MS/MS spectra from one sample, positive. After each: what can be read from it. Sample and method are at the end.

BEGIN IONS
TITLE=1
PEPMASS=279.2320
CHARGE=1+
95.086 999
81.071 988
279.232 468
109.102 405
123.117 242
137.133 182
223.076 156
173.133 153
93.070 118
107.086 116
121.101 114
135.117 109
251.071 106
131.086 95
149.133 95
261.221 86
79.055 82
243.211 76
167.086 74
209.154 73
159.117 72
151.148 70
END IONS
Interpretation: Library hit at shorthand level: FA 18:3 | C18H30O2 | [M+H]+. Class: fatty acid. tR 372 s.
Annotated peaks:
279.232 C18H31O2+ (precursor)
261.221 C18H29O+ (loss of H2O)
243.211 C18H27+ (loss of 2 H2O)
209.154 C13H21O2+ (loss of C5H10)
151.148 C11H19+
149.133 C11H17+
137.133 C10H17+
131.086 C10H11+
123.117 C9H15+
109.102 C8H13+
107.086 C8H11+
95.086 C7H11+
93.070 C7H9+
81.071 C6H9+
79.055 C6H7+

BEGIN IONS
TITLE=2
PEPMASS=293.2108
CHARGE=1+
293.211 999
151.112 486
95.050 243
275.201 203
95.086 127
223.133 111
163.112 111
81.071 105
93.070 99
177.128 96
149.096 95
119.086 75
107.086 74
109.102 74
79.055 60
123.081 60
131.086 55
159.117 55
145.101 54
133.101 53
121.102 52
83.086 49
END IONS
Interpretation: The ion is C18H29O3+. tR 373 s.
Annotated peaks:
293.211 C18H29O3+ (precursor)
275.201 C18H27O2+ (loss of H2O)
223.133 C13H19O3+ (loss of C5H10)
177.128 C12H17O+
163.112 C11H15O+
159.117 C12H15+
151.112 C10H15O+
149.096 C10H13O+
145.101 C11H13+
131.086 C10H11+
123.081 C8H11O+
119.086 C9H11+
109.102 C8H13+
107.086 C8H11+
95.086 C7H11+
95.050 C6H7O+
93.070 C7H9+
83.086 C6H11+
81.071 C6H9+
79.055 C6H7+

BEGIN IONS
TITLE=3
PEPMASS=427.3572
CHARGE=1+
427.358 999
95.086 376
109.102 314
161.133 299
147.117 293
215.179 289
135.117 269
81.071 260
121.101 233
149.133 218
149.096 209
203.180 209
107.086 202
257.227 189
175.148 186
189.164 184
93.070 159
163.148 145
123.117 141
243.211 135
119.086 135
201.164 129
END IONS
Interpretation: The ion is C29H47O2+. Likely class: Steroids and steroid derivatives. tR 376 s.
Annotated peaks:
427.358 C29H47O2+ (precursor)
257.227 C19H29+
243.211 C18H27+
215.179 C16H23+
203.180 C15H23+
201.164 C15H21+
189.164 C14H21+
175.148 C13H19+
163.148 C12H19+
161.133 C12H17+
149.133 C11H17+
149.096 C10H13O+
123.117 C9H15+
119.086 C9H11+
109.102 C8H13+
107.086 C8H11+
95.086 C7H11+
93.070 C7H9+
81.071 C6H9+

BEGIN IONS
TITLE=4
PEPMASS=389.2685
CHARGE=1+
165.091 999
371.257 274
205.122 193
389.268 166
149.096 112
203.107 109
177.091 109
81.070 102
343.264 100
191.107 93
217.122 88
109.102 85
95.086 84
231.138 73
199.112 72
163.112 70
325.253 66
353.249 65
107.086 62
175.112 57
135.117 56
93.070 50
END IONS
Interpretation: The ion is C24H37O4+. Likely class: Prenol lipids. tR 377 s.
Annotated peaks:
389.268 C24H37O4+ (precursor)
353.249 C24H33O2+ (loss of 2 H2O)
343.264 C23H35O2+ (loss of CH2O2)
325.253 C23H33O+ (loss of CH2O2 + H2O)
231.138 C15H19O2+
217.122 C14H17O2+
203.107 C13H15O2+
199.112 C14H15O+
191.107 C12H15O2+
177.091 C11H13O2+
175.112 C12H15O+
165.091 C10H13O2+
163.112 C11H15O+
149.096 C10H13O+
109.102 C8H13+
107.086 C8H11+
95.086 C7H11+
93.070 C7H9+
81.070 C6H9+

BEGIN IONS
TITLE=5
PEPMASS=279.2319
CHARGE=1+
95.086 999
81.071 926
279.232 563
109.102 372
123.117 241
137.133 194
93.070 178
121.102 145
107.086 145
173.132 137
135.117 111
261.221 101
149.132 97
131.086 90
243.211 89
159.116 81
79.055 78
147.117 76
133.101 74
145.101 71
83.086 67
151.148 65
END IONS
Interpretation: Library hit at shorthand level: FA 18:3 | C18H30O2 | [M+H]+. Double-bond position and branching are not determined. Class: fatty acid. tR 378 s.
Annotated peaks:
279.232 C18H31O2+ (precursor)
261.221 C18H29O+ (loss of H2O)
243.211 C18H27+ (loss of 2 H2O)
151.148 C11H19+
149.132 C11H17+
145.101 C11H13+
137.133 C10H17+
131.086 C10H11+
123.117 C9H15+
109.102 C8H13+
107.086 C8H11+
95.086 C7H11+
93.070 C7H9+
83.086 C6H11+
81.071 C6H9+
79.055 C6H7+

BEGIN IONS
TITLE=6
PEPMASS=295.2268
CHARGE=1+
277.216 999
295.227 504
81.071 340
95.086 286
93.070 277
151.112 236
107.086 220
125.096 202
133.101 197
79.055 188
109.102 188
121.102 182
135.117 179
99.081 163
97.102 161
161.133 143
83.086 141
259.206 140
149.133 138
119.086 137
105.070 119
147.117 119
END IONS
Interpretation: The ion is C18H31O3+. tR 378 s.
Annotated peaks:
295.227 C18H31O3+ (precursor)
277.216 C18H29O2+ (loss of H2O)
259.206 C18H27O+ (loss of 2 H2O)
161.133 C12H17+
151.112 C10H15O+
149.133 C11H17+
125.096 C8H13O+
119.086 C9H11+
109.102 C8H13+
107.086 C8H11+
105.070 C8H9+
99.081 C6H11O+
97.102 C7H13+
95.086 C7H11+
93.070 C7H9+
83.086 C6H11+
81.071 C6H9+
79.055 C6H7+

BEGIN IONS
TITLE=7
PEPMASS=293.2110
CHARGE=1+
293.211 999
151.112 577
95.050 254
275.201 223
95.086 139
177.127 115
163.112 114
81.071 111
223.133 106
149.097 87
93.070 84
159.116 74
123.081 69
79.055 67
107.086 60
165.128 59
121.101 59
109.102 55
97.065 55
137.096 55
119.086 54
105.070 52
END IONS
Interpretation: The ion is C18H29O3+. tR 378 s.
Annotated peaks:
293.211 C18H29O3+ (precursor)
275.201 C18H27O2+ (loss of H2O)
223.133 C13H19O3+ (loss of C5H10)
177.127 C12H17O+
165.128 C11H17O+
163.112 C11H15O+
159.116 C12H15+
151.112 C10H15O+
149.097 C10H13O+
137.096 C9H13O+
123.081 C8H11O+
119.086 C9H11+
109.102 C8H13+
107.086 C8H11+
105.070 C8H9+
97.065 C6H9O+
95.086 C7H11+
95.050 C6H7O+
93.070 C7H9+
81.071 C6H9+
79.055 C6H7+

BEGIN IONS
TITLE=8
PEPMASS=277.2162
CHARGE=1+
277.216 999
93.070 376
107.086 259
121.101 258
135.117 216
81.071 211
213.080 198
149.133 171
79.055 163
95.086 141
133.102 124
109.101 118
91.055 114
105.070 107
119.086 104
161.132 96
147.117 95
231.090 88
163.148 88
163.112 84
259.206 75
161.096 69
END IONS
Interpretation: The ion is C18H29O2+. tR 379 s.
Annotated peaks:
277.216 C18H29O2+ (precursor)
259.206 C18H27O+ (loss of H2O)
163.148 C12H19+
163.112 C11H15O+
161.132 C12H17+
161.096 C11H13O+
149.133 C11H17+
119.086 C9H11+
109.101 C8H13+
107.086 C8H11+
105.070 C8H9+
95.086 C7H11+
93.070 C7H9+
91.055 C7H7+
81.071 C6H9+
79.055 C6H7+

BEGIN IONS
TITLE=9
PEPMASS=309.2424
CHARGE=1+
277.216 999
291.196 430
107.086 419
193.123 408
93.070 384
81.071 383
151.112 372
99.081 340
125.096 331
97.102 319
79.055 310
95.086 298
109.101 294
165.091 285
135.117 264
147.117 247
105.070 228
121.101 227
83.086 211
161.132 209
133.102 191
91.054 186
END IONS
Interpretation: The ion is C19H33O3+. Likely class: Fatty Acyls. tR 380 s.
Annotated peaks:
277.216 C18H29O2+ (loss of CH4O)
193.123 C12H17O2+
165.091 C10H13O2+
161.132 C12H17+
151.112 C10H15O+
125.096 C8H13O+
109.101 C8H13+
107.086 C8H11+
105.070 C8H9+
99.081 C6H11O+
97.102 C7H13+
95.086 C7H11+
93.070 C7H9+
91.054 C7H7+
83.086 C6H11+
81.071 C6H9+
79.055 C6H7+

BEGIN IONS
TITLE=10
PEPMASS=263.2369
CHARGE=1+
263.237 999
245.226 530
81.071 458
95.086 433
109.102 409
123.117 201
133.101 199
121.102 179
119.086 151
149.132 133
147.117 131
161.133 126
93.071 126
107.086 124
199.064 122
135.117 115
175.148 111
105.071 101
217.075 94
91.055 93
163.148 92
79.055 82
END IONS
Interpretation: The ion is C18H31O+. Likely class: Fatty Acyls. tR 382 s.
Annotated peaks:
263.237 C18H31O+ (precursor)
245.226 C18H29+ (loss of H2O)
175.148 C13H19+ (loss of C5H12O)
163.148 C12H19+
161.133 C12H17+
149.132 C11H17+
123.117 C9H15+
119.086 C9H11+
109.102 C8H13+
107.086 C8H11+
105.071 C8H9+
95.086 C7H11+
93.071 C7H9+
91.055 C7H7+
81.071 C6H9+
79.055 C6H7+

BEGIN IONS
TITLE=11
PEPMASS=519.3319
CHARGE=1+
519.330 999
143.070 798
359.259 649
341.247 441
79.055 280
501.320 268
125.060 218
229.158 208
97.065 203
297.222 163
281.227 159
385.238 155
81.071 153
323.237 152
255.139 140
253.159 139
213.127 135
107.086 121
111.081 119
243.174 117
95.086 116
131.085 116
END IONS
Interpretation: The ion is C30H47O7+. tR 384 s.
Annotated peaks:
519.330 C30H47O7+ (precursor)
385.238 C24H33O4+
359.259 C23H35O3+
297.222 C21H29O+
281.227 C21H29+
255.139 C17H19O2+
253.159 C18H21O+
143.070 C7H11O3+
131.085 C10H11+
125.060 C7H9O2+
111.081 C7H11O+
107.086 C8H11+
97.065 C6H9O+
95.086 C7H11+
81.071 C6H9+
79.055 C6H7+
Candidates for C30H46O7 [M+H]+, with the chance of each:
0.07 CC12CCC(OC(=O)CCCCCC(=O)O)CC1CCC1C2CCC2(C)C(C3COC(=O)C3)CCC12O (in silico)
0.03 CC(CC(=O)O)C1CCC2C3C(=O)CC4CC(OC(=O)CCCCCC(=O)O)CCC4(C)C3CCC12C (in silico)
0.90 none of these

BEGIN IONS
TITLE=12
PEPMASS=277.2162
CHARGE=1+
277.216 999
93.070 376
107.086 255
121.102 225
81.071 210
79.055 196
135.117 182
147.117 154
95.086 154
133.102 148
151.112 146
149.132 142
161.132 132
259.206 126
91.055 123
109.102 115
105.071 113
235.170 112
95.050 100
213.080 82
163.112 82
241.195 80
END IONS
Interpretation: The ion is C18H29O2+. tR 384 s.
Annotated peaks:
277.216 C18H29O2+ (precursor)
259.206 C18H27O+ (loss of H2O)
235.170 C15H23O2+ (loss of C3H6)
163.112 C11H15O+
161.132 C12H17+
151.112 C10H15O+
149.132 C11H17+
109.102 C8H13+
107.086 C8H11+
105.071 C8H9+
95.086 C7H11+
95.050 C6H7O+
93.070 C7H9+
91.055 C7H7+
81.071 C6H9+
79.055 C6H7+

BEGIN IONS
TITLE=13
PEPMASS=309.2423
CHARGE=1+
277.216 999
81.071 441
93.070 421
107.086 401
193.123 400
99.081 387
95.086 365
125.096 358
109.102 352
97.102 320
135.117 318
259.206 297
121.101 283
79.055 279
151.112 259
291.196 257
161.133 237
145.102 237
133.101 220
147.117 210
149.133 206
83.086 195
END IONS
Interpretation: The ion is C19H33O3+. Likely class: Fatty Acyls. tR 386 s.
Annotated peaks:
277.216 C18H29O2+ (loss of CH4O)
259.206 C18H27O+ (loss of CH6O2)
193.123 C12H17O2+
161.133 C12H17+
151.112 C10H15O+
149.133 C11H17+
145.102 C11H13+
125.096 C8H13O+
109.102 C8H13+
107.086 C8H11+
99.081 C6H11O+
97.102 C7H13+
95.086 C7H11+
93.070 C7H9+
83.086 C6H11+
81.071 C6H9+
79.055 C6H7+

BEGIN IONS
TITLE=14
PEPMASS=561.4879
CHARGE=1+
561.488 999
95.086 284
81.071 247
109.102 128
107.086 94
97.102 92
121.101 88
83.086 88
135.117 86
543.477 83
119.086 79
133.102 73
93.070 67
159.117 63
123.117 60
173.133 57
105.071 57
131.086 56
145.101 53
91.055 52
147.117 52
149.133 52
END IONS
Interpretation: The ion is C36H65O4+. Likely class: Fatty Acyls. tR 388 s.
Annotated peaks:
561.488 C36H65O4+ (precursor)
173.133 C13H17+
159.117 C12H15+
149.133 C11H17+
145.101 C11H13+
131.086 C10H11+
123.117 C9H15+
119.086 C9H11+
109.102 C8H13+
107.086 C8H11+
105.071 C8H9+
97.102 C7H13+
95.086 C7H11+
93.070 C7H9+
91.055 C7H7+
83.086 C6H11+
81.071 C6H9+

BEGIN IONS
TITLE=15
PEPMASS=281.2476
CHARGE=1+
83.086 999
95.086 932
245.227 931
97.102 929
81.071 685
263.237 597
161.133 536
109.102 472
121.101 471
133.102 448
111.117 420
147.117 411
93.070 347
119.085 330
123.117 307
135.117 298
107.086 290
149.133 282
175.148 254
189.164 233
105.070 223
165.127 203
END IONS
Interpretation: The ion is C18H33O2+. Likely class: Fatty Acyls. tR 389 s.
Annotated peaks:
263.237 C18H31O+ (loss of H2O)
245.227 C18H29+ (loss of 2 H2O)
165.127 C11H17O+
149.133 C11H17+
123.117 C9H15+
119.085 C9H11+
111.117 C8H15+
109.102 C8H13+
107.086 C8H11+
105.070 C8H9+
97.102 C7H13+
95.086 C7H11+
93.070 C7H9+
83.086 C6H11+
81.071 C6H9+

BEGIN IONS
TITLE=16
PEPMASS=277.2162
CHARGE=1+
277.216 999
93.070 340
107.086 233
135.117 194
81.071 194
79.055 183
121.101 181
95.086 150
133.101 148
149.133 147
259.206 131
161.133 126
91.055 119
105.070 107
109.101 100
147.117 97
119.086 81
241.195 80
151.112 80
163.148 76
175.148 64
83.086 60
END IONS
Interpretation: The ion is C18H29O2+. tR 390 s.
Annotated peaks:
277.216 C18H29O2+ (precursor)
259.206 C18H27O+ (loss of H2O)
241.195 C18H25+ (loss of 2 H2O)
175.148 C13H19+
163.148 C12H19+
161.133 C12H17+
151.112 C10H15O+
149.133 C11H17+
119.086 C9H11+
109.101 C8H13+
107.086 C8H11+
105.070 C8H9+
95.086 C7H11+
93.070 C7H9+
91.055 C7H7+
83.086 C6H11+
81.071 C6H9+
79.055 C6H7+

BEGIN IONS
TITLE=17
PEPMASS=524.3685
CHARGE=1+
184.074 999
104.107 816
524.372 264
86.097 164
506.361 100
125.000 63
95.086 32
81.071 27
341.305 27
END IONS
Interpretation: Lipid: LPC 18:0 (C26H54NO7P, [M+H]+). The spectrum gives chain length, not branching or attachment site. tR 390 s.
Annotated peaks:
524.372 C26H55NO7P+ (precursor)
506.361 C26H53NO6P+ (loss of H2O)
184.074 C5H15NO4P+
125.000 C2H6O4P+
104.107 C5H14NO+
86.097 C5H12N+

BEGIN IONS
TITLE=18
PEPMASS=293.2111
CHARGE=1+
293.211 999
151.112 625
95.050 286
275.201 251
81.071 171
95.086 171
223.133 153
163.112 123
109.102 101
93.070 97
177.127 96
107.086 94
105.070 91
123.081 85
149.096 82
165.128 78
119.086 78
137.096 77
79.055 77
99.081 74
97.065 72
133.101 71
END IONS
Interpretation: The ion is C18H29O3+. tR 394 s.
Annotated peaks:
293.211 C18H29O3+ (precursor)
275.201 C18H27O2+ (loss of H2O)
223.133 C13H19O3+ (loss of C5H10)
177.127 C12H17O+
165.128 C11H17O+
163.112 C11H15O+
151.112 C10H15O+
149.096 C10H13O+
137.096 C9H13O+
123.081 C8H11O+
119.086 C9H11+
109.102 C8H13+
107.086 C8H11+
105.070 C8H9+
99.081 C6H11O+
97.065 C6H9O+
95.086 C7H11+
95.050 C6H7O+
93.070 C7H9+
81.071 C6H9+
79.055 C6H7+

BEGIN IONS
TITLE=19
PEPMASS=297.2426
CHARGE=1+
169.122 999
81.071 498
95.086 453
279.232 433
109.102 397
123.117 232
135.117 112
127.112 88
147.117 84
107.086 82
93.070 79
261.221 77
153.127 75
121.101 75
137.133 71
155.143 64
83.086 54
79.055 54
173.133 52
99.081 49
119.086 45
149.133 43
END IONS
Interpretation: The ion is C18H33O3+. tR 395 s.
Annotated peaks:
279.232 C18H31O2+ (loss of H2O)
261.221 C18H29O+ (loss of 2 H2O)
169.122 C10H17O2+
155.143 C10H19O+
153.127 C10H17O+
149.133 C11H17+
137.133 C10H17+
127.112 C8H15O+
123.117 C9H15+
119.086 C9H11+
109.102 C8H13+
107.086 C8H11+
99.081 C6H11O+
95.086 C7H11+
93.070 C7H9+
83.086 C6H11+
81.071 C6H9+
79.055 C6H7+

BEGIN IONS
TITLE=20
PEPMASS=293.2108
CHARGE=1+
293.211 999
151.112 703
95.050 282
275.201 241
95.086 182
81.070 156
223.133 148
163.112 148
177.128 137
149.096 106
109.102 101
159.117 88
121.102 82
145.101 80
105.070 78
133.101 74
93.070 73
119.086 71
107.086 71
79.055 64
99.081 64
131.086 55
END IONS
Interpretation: The ion is C18H29O3+. tR 399 s.
Annotated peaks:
293.211 C18H29O3+ (precursor)
275.201 C18H27O2+ (loss of H2O)
223.133 C13H19O3+ (loss of C5H10)
177.128 C12H17O+
163.112 C11H15O+
159.117 C12H15+
151.112 C10H15O+
149.096 C10H13O+
145.101 C11H13+
131.086 C10H11+
119.086 C9H11+
109.102 C8H13+
107.086 C8H11+
105.070 C8H9+
99.081 C6H11O+
95.086 C7H11+
95.050 C6H7O+
93.070 C7H9+
81.070 C6H9+
79.055 C6H7+

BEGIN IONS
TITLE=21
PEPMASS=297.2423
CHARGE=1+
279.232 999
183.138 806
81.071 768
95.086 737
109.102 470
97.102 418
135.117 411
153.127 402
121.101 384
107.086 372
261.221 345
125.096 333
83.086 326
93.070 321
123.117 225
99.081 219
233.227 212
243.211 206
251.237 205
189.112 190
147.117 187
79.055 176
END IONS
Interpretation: The ion is C18H33O3+. tR 400 s.
Annotated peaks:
279.232 C18H31O2+ (loss of H2O)
261.221 C18H29O+ (loss of 2 H2O)
251.237 C17H31O+ (loss of CH2O2)
243.211 C18H27+ (loss of 3 H2O)
233.227 C17H29+ (loss of CH2O2 + H2O)
183.138 C11H19O2+
153.127 C10H17O+
125.096 C8H13O+
123.117 C9H15+
109.102 C8H13+
107.086 C8H11+
99.081 C6H11O+
97.102 C7H13+
95.086 C7H11+
93.070 C7H9+
83.086 C6H11+
81.071 C6H9+
79.055 C6H7+

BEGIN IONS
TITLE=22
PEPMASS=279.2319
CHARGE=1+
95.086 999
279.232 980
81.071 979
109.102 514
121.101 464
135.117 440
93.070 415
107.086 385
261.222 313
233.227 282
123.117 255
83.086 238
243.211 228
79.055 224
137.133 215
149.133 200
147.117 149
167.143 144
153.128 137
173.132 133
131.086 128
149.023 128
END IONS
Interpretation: The ion is C18H31O2+. Likely class: Fatty Acyls. tR 401 s.
Annotated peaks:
279.232 C18H31O2+ (precursor)
261.222 C18H29O+ (loss of H2O)
243.211 C18H27+ (loss of 2 H2O)
233.227 C17H29+ (loss of CH2O2)
167.143 C11H19O+
153.128 C10H17O+
149.133 C11H17+
137.133 C10H17+
131.086 C10H11+
123.117 C9H15+
109.102 C8H13+
107.086 C8H11+
95.086 C7H11+
93.070 C7H9+
83.086 C6H11+
81.071 C6H9+
79.055 C6H7+

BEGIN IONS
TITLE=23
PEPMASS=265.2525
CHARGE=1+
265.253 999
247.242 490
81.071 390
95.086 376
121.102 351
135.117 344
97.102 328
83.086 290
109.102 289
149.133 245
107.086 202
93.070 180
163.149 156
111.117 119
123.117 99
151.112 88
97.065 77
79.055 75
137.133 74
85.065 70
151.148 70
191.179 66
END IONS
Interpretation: The ion is C18H33O+. Likely class: Fatty Acyls. tR 405 s.
Annotated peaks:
265.253 C18H33O+ (precursor)
247.242 C18H31+ (loss of H2O)
191.179 C14H23+ (loss of C4H10O)
163.149 C12H19+
151.148 C11H19+
151.112 C10H15O+
149.133 C11H17+
137.133 C10H17+
123.117 C9H15+
111.117 C8H15+
109.102 C8H13+
107.086 C8H11+
97.102 C7H13+
97.065 C6H9O+
95.086 C7H11+
93.070 C7H9+
85.065 C5H9O+
83.086 C6H11+
81.071 C6H9+
79.055 C6H7+

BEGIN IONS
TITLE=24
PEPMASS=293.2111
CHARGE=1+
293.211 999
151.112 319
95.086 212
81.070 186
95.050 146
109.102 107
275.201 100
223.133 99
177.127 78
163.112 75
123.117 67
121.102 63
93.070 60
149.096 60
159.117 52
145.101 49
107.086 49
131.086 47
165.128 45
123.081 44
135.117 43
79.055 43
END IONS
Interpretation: The ion is C18H29O3+. Likely class: Fatty Acyls. tR 405 s.
Annotated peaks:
293.211 C18H29O3+ (precursor)
275.201 C18H27O2+ (loss of H2O)
223.133 C13H19O3+ (loss of C5H10)
177.127 C12H17O+
165.128 C11H17O+
163.112 C11H15O+
159.117 C12H15+
151.112 C10H15O+
149.096 C10H13O+
145.101 C11H13+
131.086 C10H11+
123.117 C9H15+
123.081 C8H11O+
109.102 C8H13+
107.086 C8H11+
95.086 C7H11+
95.050 C6H7O+
93.070 C7H9+
81.070 C6H9+
79.055 C6H7+

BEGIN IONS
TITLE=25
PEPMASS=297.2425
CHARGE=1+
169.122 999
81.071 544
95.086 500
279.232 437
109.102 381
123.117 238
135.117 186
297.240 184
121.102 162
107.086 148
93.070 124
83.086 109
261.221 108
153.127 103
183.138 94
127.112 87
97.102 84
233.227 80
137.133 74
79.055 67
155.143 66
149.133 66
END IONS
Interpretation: The ion is C18H33O3+. tR 406 s.
Annotated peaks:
279.232 C18H31O2+ (loss of H2O)
233.227 C17H29+ (loss of CH2O2 + H2O)
183.138 C11H19O2+
169.122 C10H17O2+
155.143 C10H19O+
153.127 C10H17O+
149.133 C11H17+
137.133 C10H17+
127.112 C8H15O+
123.117 C9H15+
109.102 C8H13+
107.086 C8H11+
97.102 C7H13+
95.086 C7H11+
93.070 C7H9+
83.086 C6H11+
81.071 C6H9+
79.055 C6H7+

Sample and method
Organism or sample type: Mus musculus
Acquired on: Q Exactive
Preparation in this study: Fecal pellets extracted with methanol-water (4:1), sulfadimethoxine internal standard; reverse-phase C18 microflow LC-MS, Q Exactive, ESI positive.
Treatment: iron-supplemented diet (0.6% Fe)
Health: healthy
Method: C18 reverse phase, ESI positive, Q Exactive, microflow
Material: feces
Extract: methanol-water (4:1)
Time: day 68
Dataset: 09182020 Mouse diet study microflow
